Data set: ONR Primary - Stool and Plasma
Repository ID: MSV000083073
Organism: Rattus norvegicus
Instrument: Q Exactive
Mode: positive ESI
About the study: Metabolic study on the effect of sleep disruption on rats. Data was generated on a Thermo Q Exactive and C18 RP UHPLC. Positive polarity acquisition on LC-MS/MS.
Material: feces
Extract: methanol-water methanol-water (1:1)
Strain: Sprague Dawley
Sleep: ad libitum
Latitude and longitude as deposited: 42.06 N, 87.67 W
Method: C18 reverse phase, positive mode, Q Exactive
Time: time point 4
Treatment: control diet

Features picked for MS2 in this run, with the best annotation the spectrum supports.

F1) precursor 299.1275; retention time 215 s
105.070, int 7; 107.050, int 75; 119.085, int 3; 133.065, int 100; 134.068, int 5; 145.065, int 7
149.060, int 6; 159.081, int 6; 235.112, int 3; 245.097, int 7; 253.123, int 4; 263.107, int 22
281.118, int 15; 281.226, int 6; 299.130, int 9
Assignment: Neutral formula C18H18O4 ([M+H]+); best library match Enterolactone, SMILES O=C1OCC(Cc2cccc(O)c2)C1Cc1cccc(O)c1. (Furanoid lignans).
Fragment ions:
  105.070 C8H9+ loss of C10H10O4
  107.050 C7H7O+ (*Cc1cccc(O)c1)
  133.065 C9H9O+ loss of C9H10O3
  145.065 C10H9O+ loss of C8H10O3
  149.060 C9H9O2+ loss of C9H10O2
  159.081 C11H11O+ loss of C7H8O3
  235.112 C17H15O+ loss of CH2O2 + H2O
  245.097 C18H13O+ loss of 3 H2O
  253.123 C17H17O2+ loss of CH2O2
  263.107 C18H15O2+ loss of 2 H2O
  281.118 C18H17O3+ loss of H2O
  299.130 precursor

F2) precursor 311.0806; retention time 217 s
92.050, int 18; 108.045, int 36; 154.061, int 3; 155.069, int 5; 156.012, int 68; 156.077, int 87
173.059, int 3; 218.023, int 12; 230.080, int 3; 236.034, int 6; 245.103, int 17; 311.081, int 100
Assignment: [M+H]+, C12H14N4O4S, COc1cc(NS(=O)(=O)c2ccc(N)cc2)nc(OC)n1, Sulfadimethoxine [level 2] Alternative with the same formula: Sulfadoxine (COc1ncnc(NS(=O)(=O)c2ccc(N)cc2)c1OC). Class: Benzenoids > Benzene and substituted derivatives.
Fragment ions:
  92.050 C6H6N+
  108.045 C6H6NO+
  154.061 C6H8N3O2+ loss of C6H7NO2S
  156.012 C6H6NO2S+ loss of C6H9N3O2
  156.077 C6H10N3O2+ loss of C6H5NO2S
  218.023 C6H8N3O4S+ loss of C6H7N
  245.103 C12H13N4O2+ loss of H2O2S
  311.081 precursor

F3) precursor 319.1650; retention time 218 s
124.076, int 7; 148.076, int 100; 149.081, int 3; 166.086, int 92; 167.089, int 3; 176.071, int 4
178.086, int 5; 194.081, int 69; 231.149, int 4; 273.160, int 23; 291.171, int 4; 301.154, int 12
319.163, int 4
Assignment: Likely formula C17H22N2O4 ([M+H]+, ion C17H23N2O4+).
Fragment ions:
  124.076 C7H10NO+ loss of C10H13NO3
  148.076 C9H10NO+ loss of C8H13NO3
  166.086 C9H12NO2+ loss of C8H11NO2
  178.086 C10H12NO2+ loss of C7H11NO2
  194.081 C10H12NO3+ loss of C7H11NO
  273.160 C16H21N2O2+ loss of CH2O2
  319.163 precursor

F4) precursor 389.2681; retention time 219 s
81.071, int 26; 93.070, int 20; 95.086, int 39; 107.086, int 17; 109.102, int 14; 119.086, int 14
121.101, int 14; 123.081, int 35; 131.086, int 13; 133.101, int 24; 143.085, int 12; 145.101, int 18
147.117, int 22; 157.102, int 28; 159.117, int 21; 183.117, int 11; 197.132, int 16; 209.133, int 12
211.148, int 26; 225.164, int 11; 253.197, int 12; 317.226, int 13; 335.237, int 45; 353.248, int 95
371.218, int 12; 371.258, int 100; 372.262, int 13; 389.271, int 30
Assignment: Ion formula C24H37O4+; adduct and structure open. Likely class: Steroids and steroid derivatives.
Fragment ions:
  81.071 C6H9+
  93.070 C7H9+
  95.086 C7H11+
  107.086 C8H11+
  109.102 C8H13+
  119.086 C9H11+
  121.101 C9H13+
  123.081 C8H11O+
  131.086 C10H11+
  133.101 C10H13+
  143.085 C11H11+
  145.101 C11H13+
  147.117 C11H15+
  157.102 C12H13+
  159.117 C12H15+
  183.117 C14H15+
  197.132 C15H17+ loss of C9H20O4
  209.133 C16H17+ loss of C8H20O4
  211.148 C16H19+ loss of C8H18O4
  225.164 C17H21+ loss of C7H16O4
  253.197 C19H25+ loss of C5H12O4
  317.226 C24H29+ loss of H8O4
  335.237 C24H31O+ loss of 3 H2O
  353.248 C24H33O2+ loss of 2 H2O
  371.258 C24H35O3+ loss of H2O
  389.271 precursor

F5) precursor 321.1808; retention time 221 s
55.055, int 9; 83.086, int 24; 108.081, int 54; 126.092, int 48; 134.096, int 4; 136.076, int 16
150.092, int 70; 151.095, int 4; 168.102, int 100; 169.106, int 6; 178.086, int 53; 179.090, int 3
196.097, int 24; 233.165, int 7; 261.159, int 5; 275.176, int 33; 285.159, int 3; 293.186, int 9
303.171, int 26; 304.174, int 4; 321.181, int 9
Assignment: Likely formula C17H24N2O4 ([M+H]+, ion C17H25N2O4+).
Fragment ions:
  55.055 C4H7+
  83.086 C6H11+
  108.081 C7H10N+
  126.092 C7H12NO+ loss of C10H13NO3
  136.076 C8H10NO+ loss of C9H15NO3
  150.092 C9H12NO+ loss of C8H13NO3
  168.102 C9H14NO2+ loss of C8H11NO2
  178.086 C10H12NO2+ loss of C7H13NO2
  196.097 C10H14NO3+ loss of C7H11NO
  233.165 C14H21N2O+ loss of C3H4O3
  261.159 C15H21N2O2+ loss of C2H4O2
  275.176 C16H23N2O2+ loss of CH2O2
  293.186 C16H25N2O3+ loss of CO
  303.171 C17H23N2O3+ loss of H2O
  321.181 precursor

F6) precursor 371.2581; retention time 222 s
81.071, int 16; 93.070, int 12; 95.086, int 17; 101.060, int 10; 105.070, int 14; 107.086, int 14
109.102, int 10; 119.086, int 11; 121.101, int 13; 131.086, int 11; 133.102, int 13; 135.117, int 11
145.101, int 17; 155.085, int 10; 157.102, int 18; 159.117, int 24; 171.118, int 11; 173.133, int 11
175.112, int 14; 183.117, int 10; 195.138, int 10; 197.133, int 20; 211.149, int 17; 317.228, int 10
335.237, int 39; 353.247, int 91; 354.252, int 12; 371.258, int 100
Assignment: Ion formula C24H35O3+; adduct and structure open. Likely class: Steroids and steroid derivatives.
Fragment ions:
  81.071 C6H9+
  93.070 C7H9+
  95.086 C7H11+
  101.060 C5H9O2+
  105.070 C8H9+
  107.086 C8H11+
  109.102 C8H13+
  119.086 C9H11+
  121.101 C9H13+
  131.086 C10H11+
  133.102 C10H13+
  135.117 C10H15+
  145.101 C11H13+
  155.085 C12H11+
  157.102 C12H13+
  159.117 C12H15+
  171.118 C13H15+
  173.133 C13H17+ loss of C11H18O3
  175.112 C12H15O+ loss of C12H20O2
  183.117 C14H15+ loss of C10H20O3
  195.138 C12H19O2+ loss of C12H16O
  197.133 C15H17+ loss of C9H18O3
  211.149 C16H19+ loss of C8H16O3
  335.237 C24H31O+ loss of 2 H2O
  353.247 C24H33O2+ loss of H2O
  371.258 precursor

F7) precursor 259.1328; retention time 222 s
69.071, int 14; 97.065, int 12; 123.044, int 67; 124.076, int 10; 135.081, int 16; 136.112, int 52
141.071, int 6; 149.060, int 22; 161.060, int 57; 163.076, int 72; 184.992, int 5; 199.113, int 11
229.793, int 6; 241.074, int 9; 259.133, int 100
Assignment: Ion formula C16H19O3+; adduct and structure open.
Fragment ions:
  69.071 C5H9+ loss of C11H10O3
  97.065 C6H9O+ loss of C10H10O2
  123.044 C7H7O2+ loss of C9H12O
  135.081 C9H11O+ loss of C7H8O2
  149.060 C9H9O2+ loss of C7H10O
  161.060 C10H9O2+ loss of C6H10O
  163.076 C10H11O2+ loss of C6H8O
  199.113 C14H15O+ loss of C2H4O2
  259.133 precursor

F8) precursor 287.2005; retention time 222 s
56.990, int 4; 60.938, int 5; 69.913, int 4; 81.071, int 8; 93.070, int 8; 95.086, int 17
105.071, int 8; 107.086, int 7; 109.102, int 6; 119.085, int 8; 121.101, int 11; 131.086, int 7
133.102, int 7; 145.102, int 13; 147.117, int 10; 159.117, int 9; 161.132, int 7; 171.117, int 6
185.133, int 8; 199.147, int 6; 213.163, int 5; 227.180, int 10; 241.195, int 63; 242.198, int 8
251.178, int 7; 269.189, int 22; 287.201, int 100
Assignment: Ion formula C19H27O2+; adduct and structure open.
Fragment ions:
  81.071 C6H9+
  93.070 C7H9+ loss of C12H18O2
  95.086 C7H11+ loss of C12H16O2
  105.071 C8H9+ loss of C11H18O2
  107.086 C8H11+ loss of C11H16O2
  109.102 C8H13+ loss of C11H14O2
  119.085 C9H11+ loss of C10H16O2
  121.101 C9H13+ loss of C10H14O2
  131.086 C10H11+ loss of C9H16O2
  133.102 C10H13+ loss of C9H14O2
  145.102 C11H13+ loss of C8H14O2
  147.117 C11H15+ loss of C8H12O2
  159.117 C12H15+ loss of C7H12O2
  171.117 C13H15+ loss of C6H12O2
  185.133 C14H17+ loss of C5H10O2
  227.180 C17H23+ loss of C2H4O2
  241.195 C18H25+ loss of CH2O2
  287.201 precursor

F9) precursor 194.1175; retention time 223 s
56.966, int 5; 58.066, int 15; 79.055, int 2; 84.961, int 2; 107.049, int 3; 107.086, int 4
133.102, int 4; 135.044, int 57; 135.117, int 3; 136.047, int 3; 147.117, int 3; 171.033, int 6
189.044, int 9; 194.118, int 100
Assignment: Ion formula C11H16NO2+; adduct and structure open.
Fragment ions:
  58.066 C3H8N+ loss of C8H8O2
  79.055 C6H7+ loss of C5H9NO2
  107.049 C7H7O+ loss of C4H9NO
  107.086 C8H11+ loss of C3H5NO2
  133.102 C10H13+ loss of CH3NO2
  135.044 C8H7O2+ loss of C3H9N
  135.117 C10H15+ loss of CHNO2
  194.118 precursor
Chance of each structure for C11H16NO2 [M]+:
  (4-carboxyphenyl)methyl-trimethylazanium, C[N+](C)(C)Cc1ccc(C(=O)O)cc1: 30%
  something else: 70%

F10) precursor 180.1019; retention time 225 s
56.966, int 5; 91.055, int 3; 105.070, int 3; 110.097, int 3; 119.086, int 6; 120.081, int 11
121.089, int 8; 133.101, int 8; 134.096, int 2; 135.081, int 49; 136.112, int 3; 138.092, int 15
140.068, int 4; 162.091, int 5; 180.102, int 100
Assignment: Ion formula C10H14NO2+; adduct and structure open.
Fragment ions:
  91.055 C7H7+ loss of C3H7NO2
  105.070 C8H9+ loss of C2H5NO2
  110.097 C7H12N+ loss of C3H2O2
  119.086 C9H11+ loss of CH3NO2
  120.081 C8H10N+ loss of C2H4O2
  121.089 C8H11N+•
  135.081 C9H11O+ loss of CH3NO
  136.112 C9H14N+ loss of CO2
  138.092 C8H12NO+ loss of C2H2O
  162.091 C10H12NO+ loss of H2O
  180.102 precursor

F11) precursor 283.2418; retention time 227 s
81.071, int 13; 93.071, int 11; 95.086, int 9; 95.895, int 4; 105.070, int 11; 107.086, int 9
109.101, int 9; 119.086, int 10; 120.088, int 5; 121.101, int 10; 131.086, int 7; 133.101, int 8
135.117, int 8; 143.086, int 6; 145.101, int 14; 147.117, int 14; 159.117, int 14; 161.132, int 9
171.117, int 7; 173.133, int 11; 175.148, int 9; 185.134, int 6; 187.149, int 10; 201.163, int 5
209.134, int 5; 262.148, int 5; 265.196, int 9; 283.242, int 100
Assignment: Ion formula C21H31+; adduct and structure open.
Fragment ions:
  81.071 C6H9+
  93.071 C7H9+ loss of C14H22
  95.086 C7H11+ loss of C14H20
  105.070 C8H9+ loss of C13H22
  107.086 C8H11+ loss of C13H20
  109.101 C8H13+ loss of C13H18
  119.086 C9H11+ loss of C12H20
  121.101 C9H13+ loss of C12H18
  131.086 C10H11+ loss of C11H20
  133.101 C10H13+ loss of C11H18
  135.117 C10H15+ loss of C11H16
  143.086 C11H11+ loss of C10H20
  145.101 C11H13+ loss of C10H18
  147.117 C11H15+ loss of C10H16
  159.117 C12H15+ loss of C9H16
  161.132 C12H17+ loss of C9H14
  171.117 C13H15+ loss of C8H16
  173.133 C13H17+ loss of C8H14
  175.148 C13H19+ loss of C8H12
  187.149 C14H19+ loss of C7H12
  283.242 precursor
Chance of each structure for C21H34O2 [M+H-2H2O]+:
  C=CC1CCC2C3C(O)CC4CC(O)CCC4(C)C3CCC12C: 8%
  C=CC1CCC2C3CCC4CC(O)CCC4(C)C3CC(O)C12C: 8%
  something else: 84%

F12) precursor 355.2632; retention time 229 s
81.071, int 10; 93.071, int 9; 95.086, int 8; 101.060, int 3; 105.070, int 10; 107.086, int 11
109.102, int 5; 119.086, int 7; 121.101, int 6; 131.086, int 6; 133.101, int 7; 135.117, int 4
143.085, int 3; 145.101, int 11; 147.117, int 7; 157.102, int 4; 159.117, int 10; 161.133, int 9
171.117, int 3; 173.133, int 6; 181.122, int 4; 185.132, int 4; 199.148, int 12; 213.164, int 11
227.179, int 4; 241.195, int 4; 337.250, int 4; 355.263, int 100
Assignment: Ion formula C24H35O2+; adduct and structure open. Likely class: Steroids and steroid derivatives.
Fragment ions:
  81.071 C6H9+
  93.071 C7H9+
  95.086 C7H11+
  101.060 C5H9O2+
  105.070 C8H9+
  107.086 C8H11+
  109.102 C8H13+
  119.086 C9H11+
  121.101 C9H13+
  131.086 C10H11+
  133.101 C10H13+
  135.117 C10H15+
  143.085 C11H11+
  145.101 C11H13+
  147.117 C11H15+
  157.102 C12H13+ loss of C12H22O2
  159.117 C12H15+ loss of C12H20O2
  161.133 C12H17+ loss of C12H18O2
  171.117 C13H15+ loss of C11H20O2
  173.133 C13H17+ loss of C11H18O2
  181.122 C11H17O2+ loss of C13H18
  185.132 C14H17+ loss of C10H18O2
  199.148 C15H19+ loss of C9H16O2
  213.164 C16H21+ loss of C8H14O2
  227.179 C17H23+ loss of C7H12O2
  241.195 C18H25+ loss of C6H10O2
  355.263 precursor

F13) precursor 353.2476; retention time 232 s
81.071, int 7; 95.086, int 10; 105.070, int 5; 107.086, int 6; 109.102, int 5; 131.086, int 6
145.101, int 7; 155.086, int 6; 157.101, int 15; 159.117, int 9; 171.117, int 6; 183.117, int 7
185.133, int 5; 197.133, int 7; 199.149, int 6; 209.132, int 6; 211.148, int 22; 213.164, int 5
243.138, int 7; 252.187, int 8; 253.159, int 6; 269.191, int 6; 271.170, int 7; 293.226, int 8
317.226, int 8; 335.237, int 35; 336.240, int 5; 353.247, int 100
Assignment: Ion formula C24H33O2+; adduct and structure open. Likely class: Steroids and steroid derivatives.
Fragment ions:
  81.071 C6H9+
  95.086 C7H11+
  105.070 C8H9+
  107.086 C8H11+
  109.102 C8H13+
  131.086 C10H11+
  145.101 C11H13+
  155.086 C12H11+ loss of C12H22O2
  157.101 C12H13+ loss of C12H20O2
  159.117 C12H15+ loss of C12H18O2
  171.117 C13H15+ loss of C11H18O2
  183.117 C14H15+ loss of C10H18O2
  185.133 C14H17+ loss of C10H16O2
  197.133 C15H17+ loss of C9H16O2
  199.149 C15H19+ loss of C9H14O2
  209.132 C16H17+ loss of C8H16O2
  211.148 C16H19+ loss of C8H14O2
  213.164 C16H21+ loss of C8H12O2
  243.138 C16H19O2+ loss of C8H14
  253.159 C18H21O+ loss of C6H12O
  269.191 C19H25O+ loss of C5H8O
  271.170 C18H23O2+ loss of C6H10
  293.226 C22H29+ loss of C2H4O2
  317.226 C24H29+ loss of 2 H2O
  335.237 C24H31O+ loss of H2O
  353.247 precursor

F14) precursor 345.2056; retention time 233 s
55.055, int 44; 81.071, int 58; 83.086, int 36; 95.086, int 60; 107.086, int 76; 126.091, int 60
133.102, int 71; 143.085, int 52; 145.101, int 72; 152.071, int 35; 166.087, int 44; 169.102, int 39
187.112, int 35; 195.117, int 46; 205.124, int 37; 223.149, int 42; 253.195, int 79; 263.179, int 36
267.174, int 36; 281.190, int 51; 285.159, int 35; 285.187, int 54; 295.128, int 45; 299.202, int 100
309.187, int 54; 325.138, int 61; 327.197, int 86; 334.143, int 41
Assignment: Ion formula C21H29O4+; adduct and structure open.
Fragment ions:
  55.055 C4H7+
  81.071 C6H9+
  83.086 C6H11+
  95.086 C7H11+
  107.086 C8H11+
  133.102 C10H13+
  143.085 C11H11+
  145.101 C11H13+
  169.102 C13H13+ loss of C8H16O4
  187.112 C13H15O+ loss of C8H14O3
  195.117 C15H15+ loss of C6H14O4
  223.149 C17H19+ loss of C4H10O4
  253.195 C19H25+ loss of C2H4O4
  263.179 C20H23+ loss of CH6O4
  281.190 C20H25O+ loss of CH2O2 + H2O
  299.202 C20H27O2+ loss of CH2O2
  309.187 C21H25O2+ loss of 2 H2O
Chance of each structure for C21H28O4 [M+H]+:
  CC12CC(=O)C3C(CCC4CC(O)CCC43C)C1CC1OC(=O)C=C12: 6%
  CC1OC(=O)C23CCC4C(CC(=O)C5CC(=O)CCC54C)C2CCC13: 4%
  C=C1C(=O)OC2C=C(C)CC3CC(CCC=C(C)CCC12)CC(=O)O3: 3%
  something else: 87%

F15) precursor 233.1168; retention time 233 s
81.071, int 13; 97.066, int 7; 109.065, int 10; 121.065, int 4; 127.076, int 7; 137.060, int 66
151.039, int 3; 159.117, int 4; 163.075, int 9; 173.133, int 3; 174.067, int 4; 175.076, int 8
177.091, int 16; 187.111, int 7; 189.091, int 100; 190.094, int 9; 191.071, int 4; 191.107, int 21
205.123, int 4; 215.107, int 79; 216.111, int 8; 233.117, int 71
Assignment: Ion formula C14H17O3+; adduct and structure open.
Fragment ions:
  81.071 C6H9+ loss of C8H8O3
  97.066 C6H9O+ loss of C8H8O2
  109.065 C7H9O+ loss of C7H8O2
  127.076 C7H11O2+ loss of C7H6O
  137.060 C8H9O2+ loss of C6H8O
  159.117 C12H15+ loss of C2H2O3
  163.075 C10H11O2+ loss of C4H6O
  175.076 C11H11O2+ loss of C3H6O
  177.091 C11H13O2+ loss of C3H4O
  187.111 C13H15O+ loss of CH2O2
  189.091 C12H13O2+ loss of C2H4O
  191.107 C12H15O2+ loss of C2H2O
  205.123 C13H17O2+ loss of CO
  215.107 C14H15O2+ loss of H2O
  233.117 precursor

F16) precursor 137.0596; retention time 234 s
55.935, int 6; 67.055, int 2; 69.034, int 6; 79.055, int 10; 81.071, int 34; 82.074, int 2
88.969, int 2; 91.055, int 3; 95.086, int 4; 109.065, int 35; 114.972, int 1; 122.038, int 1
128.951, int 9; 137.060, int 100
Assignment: Ion formula C8H9O2+; adduct and structure open.
Fragment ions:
  67.055 C5H7+ loss of C3H2O2
  69.034 C4H5O+ loss of C4H4O
  79.055 C6H7+ loss of C2H2O2
  81.071 C6H9+ loss of C2O2
  91.055 C7H7+ loss of CH2O2
  109.065 C7H9O+ loss of CO
  137.060 precursor

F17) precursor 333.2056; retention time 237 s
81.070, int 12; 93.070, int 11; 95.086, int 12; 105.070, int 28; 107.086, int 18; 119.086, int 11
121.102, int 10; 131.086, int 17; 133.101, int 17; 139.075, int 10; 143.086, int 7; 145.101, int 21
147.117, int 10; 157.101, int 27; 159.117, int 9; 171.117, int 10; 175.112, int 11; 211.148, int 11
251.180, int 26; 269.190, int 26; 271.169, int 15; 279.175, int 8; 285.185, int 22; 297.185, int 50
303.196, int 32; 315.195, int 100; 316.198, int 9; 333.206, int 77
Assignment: Ion formula C20H29O4+; adduct and structure open.
Fragment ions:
  81.070 C6H9+
  93.070 C7H9+
  95.086 C7H11+
  105.070 C8H9+
  107.086 C8H11+
  119.086 C9H11+
  121.102 C9H13+
  131.086 C10H11+
  133.101 C10H13+
  139.075 C8H11O2+ loss of C12H18O2
  143.086 C11H11+ loss of C9H18O4
  145.101 C11H13+ loss of C9H16O4
  147.117 C11H15+ loss of C9H14O4
  157.101 C12H13+ loss of C8H16O4
  159.117 C12H15+ loss of C8H14O4
  171.117 C13H15+ loss of C7H14O4
  175.112 C12H15O+ loss of C8H14O3
  211.148 C16H19+ loss of C4H10O4
  251.180 C19H23+ loss of CH6O4
  269.190 C19H25O+ loss of CH2O2 + H2O
  271.169 C18H23O2+ loss of C2H6O2
  279.175 C20H23O+ loss of 3 H2O
  285.185 C19H25O2+ loss of CH4O2
  297.185 C20H25O2+ loss of 2 H2O
  303.196 C19H27O3+ loss of CH2O
  315.195 C20H27O3+ loss of H2O
  333.206 precursor

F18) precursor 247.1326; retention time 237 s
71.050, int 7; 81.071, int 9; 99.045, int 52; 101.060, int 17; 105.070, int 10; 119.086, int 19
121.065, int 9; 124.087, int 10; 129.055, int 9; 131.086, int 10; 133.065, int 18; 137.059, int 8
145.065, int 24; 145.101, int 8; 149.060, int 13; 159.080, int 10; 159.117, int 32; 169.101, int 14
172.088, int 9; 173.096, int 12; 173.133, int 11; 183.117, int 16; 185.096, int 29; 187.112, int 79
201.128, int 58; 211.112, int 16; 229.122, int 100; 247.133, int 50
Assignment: Ion formula C15H19O3+; adduct and structure open.
Fragment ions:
  71.050 C4H7O+ loss of C11H12O2
  81.071 C6H9+ loss of C9H10O3
  99.045 C5H7O2+ loss of C10H12O
  101.060 C5H9O2+ loss of C10H10O
  105.070 C8H9+ loss of C7H10O3
  119.086 C9H11+ loss of C6H8O3
  121.065 C8H9O+ loss of C7H10O2
  129.055 C6H9O3+ loss of C9H10
  131.086 C10H11+ loss of C5H8O3
  133.065 C9H9O+ loss of C6H10O2
  137.059 C8H9O2+ loss of C7H10O
  145.065 C10H9O+ loss of C5H10O2
  145.101 C11H13+ loss of C4H6O3
  149.060 C9H9O2+ loss of C6H10O
  159.080 C11H11O+ loss of C4H8O2
  159.117 C12H15+ loss of C3H4O3
  169.101 C13H13+ loss of C2H6O3
  173.096 C12H13O+ loss of C3H6O2
  173.133 C13H17+ loss of C2H2O3
  183.117 C14H15+ loss of CH2O2 + H2O
  185.096 C13H13O+ loss of C2H6O2
  187.112 C13H15O+ loss of C2H4O2
  201.128 C14H17O+ loss of CH2O2
  211.112 C15H15O+ loss of 2 H2O
  229.122 C15H17O2+ loss of H2O
  247.133 precursor

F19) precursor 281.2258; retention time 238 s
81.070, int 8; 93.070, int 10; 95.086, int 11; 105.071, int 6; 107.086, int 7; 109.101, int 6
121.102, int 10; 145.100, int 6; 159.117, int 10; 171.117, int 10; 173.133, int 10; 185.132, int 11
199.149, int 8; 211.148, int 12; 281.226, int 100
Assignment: Ion formula C21H29+; adduct and structure open.
Fragment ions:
  81.070 C6H9+
  93.070 C7H9+ loss of C14H20
  95.086 C7H11+ loss of C14H18
  105.071 C8H9+ loss of C13H20
  107.086 C8H11+ loss of C13H18
  109.101 C8H13+ loss of C13H16
  121.102 C9H13+ loss of C12H16
  159.117 C12H15+ loss of C9H14
  171.117 C13H15+ loss of C8H14
  173.133 C13H17+ loss of C8H12
  185.132 C14H17+ loss of C7H12
  199.149 C15H19+ loss of C6H10
  211.148 C16H19+ loss of C5H10
  281.226 precursor

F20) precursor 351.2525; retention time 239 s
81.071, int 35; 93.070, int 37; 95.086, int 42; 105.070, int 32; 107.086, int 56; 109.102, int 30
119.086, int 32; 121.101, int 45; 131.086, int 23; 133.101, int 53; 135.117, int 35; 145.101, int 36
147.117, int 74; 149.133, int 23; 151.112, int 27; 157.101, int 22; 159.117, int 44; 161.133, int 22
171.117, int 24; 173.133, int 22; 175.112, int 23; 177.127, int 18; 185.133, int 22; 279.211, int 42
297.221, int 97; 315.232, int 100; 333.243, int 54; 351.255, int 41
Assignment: Likely formula C21H34O4 ([M+H]+, ion C21H35O4+). Likely class: Steroids and steroid derivatives.
Fragment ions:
  81.071 C6H9+
  93.070 C7H9+
  95.086 C7H11+
  105.070 C8H9+
  107.086 C8H11+
  109.102 C8H13+
  119.086 C9H11+
  121.101 C9H13+
  131.086 C10H11+
  133.101 C10H13+
  135.117 C10H15+
  145.101 C11H13+
  147.117 C11H15+
  149.133 C11H17+
  151.112 C10H15O+
  157.101 C12H13+ loss of C9H22O4
  159.117 C12H15+ loss of C9H20O4
  161.133 C12H17+ loss of C9H18O4
  171.117 C13H15+ loss of C8H20O4
  173.133 C13H17+ loss of C8H18O4
  175.112 C12H15O+ loss of C9H20O3
  177.127 C12H17O+ loss of C9H18O3
  185.133 C14H17+ loss of C7H18O4
  279.211 C21H27+ loss of H8O4
  297.221 C21H29O+ loss of 3 H2O
  315.232 C21H31O2+ loss of 2 H2O
  333.243 C21H33O3+ loss of H2O
  351.255 precursor
Chance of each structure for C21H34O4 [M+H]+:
  3alpha,20alpha,21-Trihydroxy-5beta-pregnane-11-one, CC12CC(=O)C3C(CCC4CC(O)CCC43C)C1CCC2C(O)CO: 30%
  Pregnanetriolone, CC(O)C1(O)CCC2C3CCC4CC(O)CCC4(C)C3C(=O)CC21C: 7%
  something else: 63%

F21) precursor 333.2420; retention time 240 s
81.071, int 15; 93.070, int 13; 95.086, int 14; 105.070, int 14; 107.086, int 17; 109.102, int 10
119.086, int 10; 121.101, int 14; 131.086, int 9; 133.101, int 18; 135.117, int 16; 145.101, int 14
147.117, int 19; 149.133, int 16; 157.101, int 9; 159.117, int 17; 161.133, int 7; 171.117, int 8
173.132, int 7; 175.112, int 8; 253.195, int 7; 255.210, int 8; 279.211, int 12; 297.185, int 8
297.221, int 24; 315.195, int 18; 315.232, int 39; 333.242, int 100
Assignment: Ion formula C21H33O3+; adduct and structure open. Likely class: Steroids and steroid derivatives.
Fragment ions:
  81.071 C6H9+
  93.070 C7H9+
  95.086 C7H11+
  105.070 C8H9+
  107.086 C8H11+
  109.102 C8H13+
  119.086 C9H11+
  121.101 C9H13+
  131.086 C10H11+
  133.101 C10H13+
  135.117 C10H15+ loss of C11H18O3
  145.101 C11H13+ loss of C10H20O3
  147.117 C11H15+ loss of C10H18O3
  149.133 C11H17+ loss of C10H16O3
  157.101 C12H13+ loss of C9H20O3
  159.117 C12H15+ loss of C9H18O3
  161.133 C12H17+ loss of C9H16O3
  171.117 C13H15+ loss of C8H18O3
  173.132 C13H17+ loss of C8H16O3
  175.112 C12H15O+ loss of C9H18O2
  253.195 C19H25+ loss of C2H8O3
  255.210 C19H27+ loss of C2H6O3
  279.211 C21H27+ loss of 3 H2O
  297.221 C21H29O+ loss of 2 H2O
  315.232 C21H31O2+ loss of H2O
  333.242 precursor

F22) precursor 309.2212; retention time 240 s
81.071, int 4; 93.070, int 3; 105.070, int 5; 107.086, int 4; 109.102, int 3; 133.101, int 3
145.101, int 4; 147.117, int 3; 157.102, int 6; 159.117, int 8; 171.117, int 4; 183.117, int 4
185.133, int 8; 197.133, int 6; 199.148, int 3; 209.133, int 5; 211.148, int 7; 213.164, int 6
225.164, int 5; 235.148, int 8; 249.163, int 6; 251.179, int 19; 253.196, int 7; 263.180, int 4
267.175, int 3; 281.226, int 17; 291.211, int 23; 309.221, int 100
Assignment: Ion formula C22H29O+; adduct and structure open.
Fragment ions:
  81.071 C6H9+
  93.070 C7H9+
  105.070 C8H9+
  107.086 C8H11+
  109.102 C8H13+
  133.101 C10H13+ loss of C12H16O
  145.101 C11H13+ loss of C11H16O
  147.117 C11H15+ loss of C11H14O
  157.102 C12H13+ loss of C10H16O
  159.117 C12H15+ loss of C10H14O
  171.117 C13H15+ loss of C9H14O
  183.117 C14H15+ loss of C8H14O
  185.133 C14H17+ loss of C8H12O
  197.133 C15H17+ loss of C7H12O
  199.148 C15H19+ loss of C7H10O
  209.133 C16H17+ loss of C6H12O
  211.148 C16H19+ loss of C6H10O
  213.164 C16H21+ loss of C6H8O
  225.164 C17H21+ loss of C5H8O
  235.148 C18H19+ loss of C4H10O
  249.163 C19H21+ loss of C3H8O
  251.179 C19H23+ loss of C3H6O
  253.196 C19H25+ loss of C3H4O
  263.180 C20H23+ loss of C2H6O
  267.175 C19H23O+ loss of C3H6
  281.226 C21H29+ loss of CO
  291.211 C22H27+ loss of H2O
  309.221 precursor
